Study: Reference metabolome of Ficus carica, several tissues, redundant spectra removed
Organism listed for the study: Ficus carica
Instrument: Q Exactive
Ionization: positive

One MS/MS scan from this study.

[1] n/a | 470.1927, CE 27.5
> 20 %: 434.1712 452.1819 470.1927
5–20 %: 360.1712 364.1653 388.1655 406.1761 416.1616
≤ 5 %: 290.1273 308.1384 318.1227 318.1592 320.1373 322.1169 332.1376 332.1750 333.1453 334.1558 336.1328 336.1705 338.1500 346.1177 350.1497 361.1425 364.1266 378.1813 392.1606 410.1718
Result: Best ion formula, uncertain: C24H28N3O7+.
